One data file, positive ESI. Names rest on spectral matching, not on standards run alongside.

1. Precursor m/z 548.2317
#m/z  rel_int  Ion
88.0388  21  C3H6NO2+
98.0595  29  C5H8NO+
120.0801  79  C8H10N+
127.0746  11  C7H11O2+
130.0855  100  C6H12NO2+
165.1014  15  C9H13N2O+
173.0800  14  C8H13O4+
189.1012  22  C11H13N2O+
212.0653  17  C8H10N3O4+
217.0960  40  C12H13N2O2+
230.0758  24  C8H12N3O5+
232.1320  12  C14H18NO2+
234.1224  14  C12H16N3O2+
245.0908  17  C13H13N2O3+
287.1222  45  C12H19N2O6+
319.1635  13  C17H23N2O4+
434.1898  50  C21H28N3O7+
548.2306  21  C25H34N5O9+ precursor
Assignment: Likely formula C25H33N5O9 ([M+H]+, ion C25H34N5O9+). Estimated probability 0.99. It comes off at 308 s.

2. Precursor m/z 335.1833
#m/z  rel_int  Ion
109.0641  26  C7H9O+
137.0589  19  C8H9O2+
161.0952  18  C11H13O+
163.1107  13  C11H15O+
173.0952  16  C12H13O+
187.1106  17  C13H15O+
189.0894  16  C12H13O2+
201.0898  15  C13H13O2+
215.1053  31  C14H15O2+
229.1207  16  C15H17O2+
233.1157  35  C14H17O3+
243.1006  25
261.1102  38  C15H17O4+
271.1316  16  C17H19O3+
289.1420  16  C17H21O4+
317.1376  25
317.1735  32  C19H25O4+
335.1840  100  C19H27O5+ precursor
Assignment: Ion formula C19H27O5+; adduct and structure open. Estimated probability 1.00. It comes off at 306 s.

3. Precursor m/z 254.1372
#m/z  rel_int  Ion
91.0537  7  C7H7+
101.0592  37  C5H9O2+
107.0850  4  C8H11+
118.0855  35  C5H12NO2+
133.0640  4  C9H9O+
138.0540  7  C7H8NO2+
162.0900  16  C10H12NO+
176.1053  16  C11H14NO+
180.0997  4
184.1321  5  C10H18NO2+
186.1479  23
191.1052  5  C12H15O2+
194.1160  4  C11H16NO2+
204.1006  9  C12H14NO2+
208.1312  6  C12H18NO2+
222.1107  6  C12H16NO3+
236.1268  100  C13H18NO3+
254.1381  40  C13H20NO4+ precursor
Assignment: Likely formula C13H19NO4 ([M+H]+, ion C13H20NO4+). Estimated probability 0.86. It comes off at 303 s.

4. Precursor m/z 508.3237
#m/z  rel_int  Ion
81.0331  3
81.0694  4  C6H9+
82.0648  3
91.0536  4  C7H7+
93.0695  6  C7H9+
95.0486  3
105.0694  3
107.0850  3
109.0642  4  C7H9O+
110.0958  77  C7H12N+
135.0798  2
151.0746  3
416.3142  7  C26H42NO3+
434.3235  15  C26H44NO4+
454.2910  3  C28H40NO4+
472.3027  21  C28H42NO5+
490.3135  75  C28H44NO6+
508.3247  100  C28H46NO7+ precursor
Assignment: Ion formula C28H46NO7+; adduct and structure open. Estimated probability 1.00. It comes off at 301 s.

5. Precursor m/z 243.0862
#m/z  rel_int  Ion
145.0748  1
155.1054  1
170.0700  1
172.0856  19  C10H10N3+
174.1013  1
190.0959  1
198.0645  3  C11H8N3O+
200.0802  3  C11H10N3O+
216.0752  19  C11H10N3O2+
218.0909  1
243.0858  100  C12H11N4O2+ precursor
Assignment: [M+H]+, C12H10N4O2, Cc1cc2nc3[nH]c(=O)[nH]c(=O)c3nc2cc1C, lumichrome [level 2]. Class: Organoheterocyclic compounds / Pteridines and derivatives. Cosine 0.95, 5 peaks. It comes off at 302 s.

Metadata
Source given for the study: environmental samples
Mass spectrometer: Q Exactive
Preparation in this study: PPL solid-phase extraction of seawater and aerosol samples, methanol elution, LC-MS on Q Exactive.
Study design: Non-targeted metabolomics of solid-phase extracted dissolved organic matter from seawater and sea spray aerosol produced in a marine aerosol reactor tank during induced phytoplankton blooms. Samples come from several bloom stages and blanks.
Time: bloom 3
Material: seawater dissolved organic matter
Extract: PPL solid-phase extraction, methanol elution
Data set: IIN - MART2018 Sea Spray Aerosol
